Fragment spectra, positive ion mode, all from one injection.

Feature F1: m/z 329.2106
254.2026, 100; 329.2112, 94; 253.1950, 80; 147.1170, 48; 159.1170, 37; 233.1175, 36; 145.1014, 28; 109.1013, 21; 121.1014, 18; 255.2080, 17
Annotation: Composition C21H29O3+; not identified further. Likely class: Steroids and steroid derivatives. tR 213 s.
Fragment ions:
  109.1013 = C8H13+
  121.1014 = C9H13+
  145.1014 = C11H13+
  147.1170 = C11H15+
  159.1170 = C12H15+
  233.1175 = C14H17O3+
  253.1950 = C19H25+
  254.2026 = C19H26+•
  329.2112 = C21H29O3+ (precursor)

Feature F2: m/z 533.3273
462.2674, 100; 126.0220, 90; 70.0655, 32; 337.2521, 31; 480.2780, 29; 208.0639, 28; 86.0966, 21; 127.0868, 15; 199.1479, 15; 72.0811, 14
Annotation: C26H45NO7S, [M+NH4]+: Taurocholic acid or an isomer (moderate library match). CC(CCC(=O)NCCS(=O)(=O)O)C1CCC2C3C(O)CC4CC(O)CCC4(C)C3CC(O)C12C. Compound class: Steroids and steroid derivatives. tR 213 s.
Fragment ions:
  126.0220 = C2H8NO3S+
  199.1479 = C15H19+
  208.0639 = C7H14NO4S+
  462.2674 = C26H40NO4S+
  480.2780 = C26H42NO5S+

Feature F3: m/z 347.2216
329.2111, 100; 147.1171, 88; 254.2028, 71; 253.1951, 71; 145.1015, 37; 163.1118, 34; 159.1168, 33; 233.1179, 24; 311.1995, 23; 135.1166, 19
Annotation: Composition C21H31O4+; not identified further. Likely class: Steroids and steroid derivatives. tR 214 s.
Fragment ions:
  135.1166 = C10H15+
  145.1015 = C11H13+
  147.1171 = C11H15+
  159.1168 = C12H15+
  163.1118 = C11H15O+
  233.1179 = C14H17O3+
  253.1951 = C19H25+
  254.2028 = C19H26+•
  311.1995 = C21H27O2+
  329.2111 = C21H29O3+

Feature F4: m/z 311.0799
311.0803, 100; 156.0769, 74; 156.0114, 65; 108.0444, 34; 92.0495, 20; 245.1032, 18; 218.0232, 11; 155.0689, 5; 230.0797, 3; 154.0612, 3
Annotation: [M+H]+ of Sulfadimethoxine (C12H14N4O4S); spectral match. COc1cc(NS(=O)(=O)c2ccc(N)cc2)nc(OC)n1 The spectrum does not separate it from Sulfadoxine (COc1ncnc(NS(=O)(=O)c2ccc(N)cc2)c1OC). Belongs to Benzenoids / Benzene and substituted derivatives. tR 215 s.
Fragment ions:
  92.0495 = C6H6N+
  108.0444 = C6H6NO+
  154.0612 = C6H8N3O2+
  156.0114 = C6H6NO2S+
  156.0769 = C6H10N3O2+
  218.0232 = C6H8N3O4S+
  245.1032 = C12H13N4O2+
  311.0803 = C12H15N4O4S+ (precursor)

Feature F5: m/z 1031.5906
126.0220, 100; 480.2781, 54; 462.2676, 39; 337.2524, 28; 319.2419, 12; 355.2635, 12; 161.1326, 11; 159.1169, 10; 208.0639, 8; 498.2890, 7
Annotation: Composition C52H91N2O14S2+; not identified further. Likely class: Steroids and steroid derivatives. tR 222 s.
Fragment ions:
  126.0220 = C2H8NO3S+
  159.1169 = C12H15+
  161.1326 = C12H17+
  208.0639 = C7H14NO4S+
  355.2635 = C24H35O2+
  462.2676 = C26H40NO4S+
  480.2781 = C26H42NO5S+
  498.2890 = C26H44NO6S+
Structure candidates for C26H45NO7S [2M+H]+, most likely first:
  taurohyocholic acid, CC(CCC(=O)NCCS(=O)(=O)O)C1CCC2C3C(O)C(O)C4CC(O)CCC4(C)C3CCC12C (30%)
  something else (70%)

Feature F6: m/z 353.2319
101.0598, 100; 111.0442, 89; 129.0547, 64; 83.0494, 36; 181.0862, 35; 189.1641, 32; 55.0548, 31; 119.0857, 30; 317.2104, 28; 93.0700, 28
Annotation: Composition C20H33O5+; not identified further. tR 230 s.
Fragment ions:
  55.0548 = C4H7+
  83.0494 = C5H7O+
  93.0700 = C7H9+
  101.0598 = C5H9O2+
  111.0442 = C6H7O2+
  119.0857 = C9H11+
  129.0547 = C6H9O3+
  181.0862 = C10H13O3+
  189.1641 = C14H21+
  317.2104 = C20H29O3+

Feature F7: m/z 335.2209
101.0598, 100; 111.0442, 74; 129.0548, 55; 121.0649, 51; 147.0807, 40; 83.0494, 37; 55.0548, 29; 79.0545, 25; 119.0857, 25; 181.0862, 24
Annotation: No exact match. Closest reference: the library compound, CCC=CCC(O)C=CC1C(O)CC2OC(=CCCCC(=O)O)CC21 ([M+H]+ 351.2166), shifted by -15.9949 (-O). (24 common, 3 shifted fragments) Formula C20H30O4, [M+H]+. Treat the relationship as a lead only. tR 231 s.
Fragment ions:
  55.0548 = C4H7+
  79.0545 = C6H7+
  83.0494 = C5H7O+
  101.0598 = C5H9O2+
  111.0442 = C6H7O2+
  119.0857 = C9H11+
  121.0649 = C8H9O+
  129.0548 = C6H9O3+
  147.0807 = C10H11O+
  181.0862 = C10H13O3+

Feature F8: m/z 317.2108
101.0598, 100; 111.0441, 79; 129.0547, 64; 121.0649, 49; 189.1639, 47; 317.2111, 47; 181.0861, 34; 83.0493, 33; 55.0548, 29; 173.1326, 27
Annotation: Composition C20H29O3+; not identified further. tR 233 s.
Fragment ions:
  55.0548 = C4H7+
  83.0493 = C5H7O+
  101.0598 = C5H9O2+
  111.0441 = C6H7O2+
  121.0649 = C8H9O+
  129.0547 = C6H9O3+
  173.1326 = C13H17+
  181.0861 = C10H13O3+
  189.1639 = C14H21+
  317.2111 = C20H29O3+ (precursor)
